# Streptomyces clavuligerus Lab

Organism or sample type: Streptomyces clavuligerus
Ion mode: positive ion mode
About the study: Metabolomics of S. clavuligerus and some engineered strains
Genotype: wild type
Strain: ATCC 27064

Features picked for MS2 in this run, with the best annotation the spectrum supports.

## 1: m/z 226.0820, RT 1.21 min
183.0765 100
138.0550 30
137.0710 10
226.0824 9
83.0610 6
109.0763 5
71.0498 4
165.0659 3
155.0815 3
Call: Tentative composition C9H12N3O4+. Estimated probability 0.65.
Peaks:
m/z 226.0824 C9H12N3O4+ precursor
m/z 183.0765 C8H11N2O3+
m/z 138.0550 C7H8NO2+
m/z 137.0710 C7H9N2O+
m/z 109.0763 C6H9N2+
m/z 83.0610 C4H7N2+

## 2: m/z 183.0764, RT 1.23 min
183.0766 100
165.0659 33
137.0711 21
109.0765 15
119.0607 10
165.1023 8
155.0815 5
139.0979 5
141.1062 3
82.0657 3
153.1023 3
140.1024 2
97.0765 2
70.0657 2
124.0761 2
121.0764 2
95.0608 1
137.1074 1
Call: Composition C8H11N2O3+; not identified further. Estimated probability 0.99.
Peaks:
m/z 183.0766 C8H11N2O3+ precursor
m/z 165.0659 C8H9N2O2+
m/z 155.0815 C7H11N2O2+
m/z 137.0711 C7H9N2O+
m/z 124.0761 C7H10NO+
m/z 121.0764 C7H9N2+
m/z 119.0607 C7H7N2+
m/z 109.0765 C6H9N2+
m/z 97.0765 C5H9N2+
m/z 82.0657 C5H8N+
m/z 70.0657 C4H8N+

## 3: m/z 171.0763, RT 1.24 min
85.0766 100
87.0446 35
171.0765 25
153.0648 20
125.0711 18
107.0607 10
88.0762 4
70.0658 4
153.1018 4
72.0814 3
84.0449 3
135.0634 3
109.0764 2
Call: C7H11N2O3+; most likely C7H10N2O3 as [M+H]+. No structure assigned. Estimated probability 0.79.
Peaks:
m/z 171.0765 C7H11N2O3+ precursor
m/z 125.0711 C6H9N2O+
m/z 107.0607 C6H7N2+
m/z 88.0762 C4H10NO+
m/z 87.0446 C4H7O2+
m/z 85.0766 C4H9N2+
Possible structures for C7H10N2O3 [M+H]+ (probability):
3-hydroxy-2-(1H-pyrrol-2-ylamino)propanoic acid, O=C(O)C(CO)Nc1ccc[nH]1 (19%)
Cyclo-(2-hydroxy-Pro-Gly), O=C1CNC(=O)C2(O)CCCN12 (4%)
3-(1-methyl-5-oxo-4H-imidazol-4-yl)propanoic acid, CN1C=NC(CCC(=O)O)C1=O (4%)
2-hydroxy-3-(1H-imidazol-5-yl)-2-methylpropanoic acid, CC(O)(Cc1cnc[nH]1)C(=O)O (3%)
something else (70%)

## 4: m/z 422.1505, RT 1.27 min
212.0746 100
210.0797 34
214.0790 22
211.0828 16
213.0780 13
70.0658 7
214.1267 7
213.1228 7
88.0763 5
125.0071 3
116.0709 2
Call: Unassigned.

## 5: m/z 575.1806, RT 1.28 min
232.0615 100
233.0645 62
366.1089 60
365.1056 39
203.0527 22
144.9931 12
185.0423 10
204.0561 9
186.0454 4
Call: No confident match or formula.

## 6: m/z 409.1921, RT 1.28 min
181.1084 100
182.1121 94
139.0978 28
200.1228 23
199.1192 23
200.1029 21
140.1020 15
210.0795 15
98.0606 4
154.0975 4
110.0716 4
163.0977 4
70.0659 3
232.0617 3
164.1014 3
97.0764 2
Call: No confident match or formula.

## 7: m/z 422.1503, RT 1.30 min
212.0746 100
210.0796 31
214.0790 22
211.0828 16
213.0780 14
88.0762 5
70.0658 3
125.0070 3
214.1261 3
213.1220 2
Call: No confident match or formula.

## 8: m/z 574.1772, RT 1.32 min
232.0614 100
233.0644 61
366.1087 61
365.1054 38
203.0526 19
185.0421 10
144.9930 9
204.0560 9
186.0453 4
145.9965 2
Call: No confident match or formula.
